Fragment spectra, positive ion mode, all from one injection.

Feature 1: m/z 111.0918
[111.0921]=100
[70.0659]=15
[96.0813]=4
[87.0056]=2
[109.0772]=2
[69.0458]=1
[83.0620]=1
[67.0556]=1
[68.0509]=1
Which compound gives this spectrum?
Ion formula C6H11N2+; adduct and structure open. Estimated probability 0.99. Collision energy 35.
Fragment ions: 111.0921 = C6H11N2+ precursor; 70.0659 = C4H8N+ (C2H3N lost)

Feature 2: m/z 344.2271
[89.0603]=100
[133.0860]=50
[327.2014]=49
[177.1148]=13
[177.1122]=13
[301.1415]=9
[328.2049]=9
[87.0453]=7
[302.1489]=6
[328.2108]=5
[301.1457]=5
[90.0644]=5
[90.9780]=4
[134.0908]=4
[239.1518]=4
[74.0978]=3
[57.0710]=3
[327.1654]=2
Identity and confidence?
heptaethylene glycol, OCCOCCOCCOCCOCCOCCOCCO; C14H30O8, [M+NH4]+. No standard was run. Estimated probability 0.94. Collision energy 35.
Fragment ions: 327.2014 = C14H31O8+ (NH3 lost); 177.1148 = C11H15NO+•; 177.1122 = C8H17O4+ from *CCOCCOCCOCCO; 133.0860 = C6H13O3+ from *CCOCCOCCO; 89.0603 = C4H9O2+ from *CCOCCO
Candidates for C14H30O8 [M+NH4]+, with the chance of each: heptaethylene glycol, OCCOCCOCCOCCOCCOCCOCCO, p=0.94; other, p=0.06

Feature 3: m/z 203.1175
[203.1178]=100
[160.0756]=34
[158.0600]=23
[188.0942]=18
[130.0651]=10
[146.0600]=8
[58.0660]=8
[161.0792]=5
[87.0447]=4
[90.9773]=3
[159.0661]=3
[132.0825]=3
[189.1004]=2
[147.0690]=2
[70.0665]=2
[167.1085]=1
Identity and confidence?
Ion formula C12H15N2O+; adduct and structure open. Likely class: Indoles and derivatives. Estimated probability 0.98. Collision energy 35.
Fragment ions: 203.1178 = C12H15N2O+ precursor; 188.0942 = C11H12N2O+•; 160.0756 = C10H10NO+ (C2H5N lost); 158.0600 = C10H8NO+ (C2H7N lost); 146.0600 = C9H8NO+ (C3H7N lost); 130.0651 = C9H8N+ (C3H7NO lost); 58.0660 = C3H8N+

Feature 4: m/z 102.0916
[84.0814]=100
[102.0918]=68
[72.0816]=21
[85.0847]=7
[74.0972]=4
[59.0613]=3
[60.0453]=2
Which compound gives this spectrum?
Ion formula C5H12NO+; adduct and structure open. Estimated probability 1.00. Collision energy 35.
Fragment ions: 102.0918 = C5H12NO+ precursor; 84.0814 = C5H10N+ (H2O lost); 72.0816 = C4H10N+ (CH2O lost)

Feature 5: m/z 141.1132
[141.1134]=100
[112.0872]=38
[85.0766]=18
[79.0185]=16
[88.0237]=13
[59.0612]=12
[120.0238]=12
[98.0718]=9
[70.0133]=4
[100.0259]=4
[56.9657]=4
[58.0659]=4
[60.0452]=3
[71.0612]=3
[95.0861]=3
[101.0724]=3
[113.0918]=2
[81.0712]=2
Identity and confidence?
C6H13N4+; most likely C6H12N4 as [M+H]+. No structure assigned. Estimated probability 0.90. Collision energy 35.
Fragment ions: 141.1134 = C6H13N4+ precursor; 112.0872 = C5H10N3+ (CH3N lost); 98.0718 = C4H8N3+ (C2H5N lost); 85.0766 = C4H9N2+ (C2H4N2 lost); 71.0612 = C3H7N2+ (C3H6N2 lost); 59.0612 = C2H7N2+ (C4H6N2 lost); 58.0659 = C3H8N+ (C3H5N3 lost)

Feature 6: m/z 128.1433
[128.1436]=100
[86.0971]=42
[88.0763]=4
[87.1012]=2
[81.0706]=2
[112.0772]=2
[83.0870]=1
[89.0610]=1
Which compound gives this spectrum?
Ion formula C8H18N+; adduct and structure open. May be an in-source fragment. Estimated probability 0.94. Collision energy 35.
Fragment ions: 128.1436 = C8H18N+ precursor; 86.0971 = C5H12N+ (C3H6 lost)

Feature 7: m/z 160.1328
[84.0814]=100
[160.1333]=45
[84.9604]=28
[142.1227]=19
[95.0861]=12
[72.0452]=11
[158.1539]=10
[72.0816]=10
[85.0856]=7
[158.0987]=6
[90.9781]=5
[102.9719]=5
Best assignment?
Ion formula C8H18NO2+; adduct and structure open. Estimated probability 0.93. Collision energy 35.
Fragment ions: 160.1333 = C8H18NO2+ precursor; 142.1227 = C8H16NO+ (H2O lost); 95.0861 = C7H11+ (CH7NO2 lost); 84.0814 = C5H10N+ (C3H8O2 lost); 72.0816 = C4H10N+ (C4H8O2 lost); 72.0452 = C3H6NO+ (C5H12O lost)

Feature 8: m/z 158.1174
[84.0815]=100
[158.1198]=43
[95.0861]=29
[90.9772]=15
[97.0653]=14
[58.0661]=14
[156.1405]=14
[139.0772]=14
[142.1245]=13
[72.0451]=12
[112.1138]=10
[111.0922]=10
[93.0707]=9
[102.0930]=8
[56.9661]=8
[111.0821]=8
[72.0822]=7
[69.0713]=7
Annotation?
Ion formula C8H16NO2+; adduct and structure open. Estimated probability 1.00. Collision energy 35.
Fragment ions: 97.0653 = C6H9O+ (C2H7NO lost); 95.0861 = C7H11+ (CH5NO2 lost); 93.0707 = C7H9+ (CH7NO2 lost); 84.0815 = C5H10N+ (C3H6O2 lost); 72.0451 = C3H6NO+ (C5H10O lost); 58.0661 = C3H8N+

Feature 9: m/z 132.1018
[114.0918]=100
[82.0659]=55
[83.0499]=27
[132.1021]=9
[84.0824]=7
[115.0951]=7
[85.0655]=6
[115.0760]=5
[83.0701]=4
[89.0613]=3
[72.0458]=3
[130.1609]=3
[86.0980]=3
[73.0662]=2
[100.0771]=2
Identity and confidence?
C6H14NO2+; most likely C6H13NO2 as [M+H]+. No structure assigned. Estimated probability 0.98. Collision energy 35.
Fragment ions: 132.1021 = C6H14NO2+ precursor; 115.0760 = C6H11O2+ (NH3 lost); 114.0918 = C6H12NO+ (H2O lost); 85.0655 = C5H9O+ (CH5NO lost); 83.0499 = C5H7O+ (CH7NO lost); 82.0659 = C5H8N+ (CH6O2 lost)

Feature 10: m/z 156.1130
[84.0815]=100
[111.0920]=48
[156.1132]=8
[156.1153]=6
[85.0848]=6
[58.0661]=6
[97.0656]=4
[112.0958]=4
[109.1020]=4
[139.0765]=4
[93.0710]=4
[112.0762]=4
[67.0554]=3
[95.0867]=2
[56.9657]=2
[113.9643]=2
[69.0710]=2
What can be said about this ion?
C7H14N3O+; most likely C7H13N3O as [M+H]+. No structure assigned. Likely class: Carboxylic acids and derivatives. Estimated probability 0.90. Collision energy 35.
Fragment ions: 156.1132 = C7H14N3O+ precursor; 111.0920 = C6H11N2+ (CH3NO lost); 97.0656 = C6H9O+ (CH5N3 lost); 84.0815 = C5H10N+ (C2H4N2O lost)

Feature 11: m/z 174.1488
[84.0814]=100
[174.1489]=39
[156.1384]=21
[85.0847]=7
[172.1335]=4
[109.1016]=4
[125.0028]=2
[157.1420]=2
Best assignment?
C9H20NO2+; most likely C9H19NO2 as [M+H]+. No structure assigned. Estimated probability 0.92. Collision energy 35.
Fragment ions: 174.1489 = C9H20NO2+ precursor; 156.1384 = C9H18NO+ (H2O lost); 84.0814 = C5H10N+ (C4H10O2 lost)

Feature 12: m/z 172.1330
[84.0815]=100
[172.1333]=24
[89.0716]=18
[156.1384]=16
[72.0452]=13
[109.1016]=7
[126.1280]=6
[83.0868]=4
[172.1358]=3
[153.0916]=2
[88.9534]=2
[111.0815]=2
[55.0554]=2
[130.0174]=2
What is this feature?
Ion formula C9H18NO2+; adduct and structure open. Estimated probability 1.00. Collision energy 35.
Fragment ions: 172.1333 = C9H18NO2+ precursor; 126.1280 = C8H16N+ (CH2O2 lost); 109.1016 = C8H13+ (CH5NO2 lost); 84.0815 = C5H10N+ (C4H8O2 lost); 72.0452 = C3H6NO+
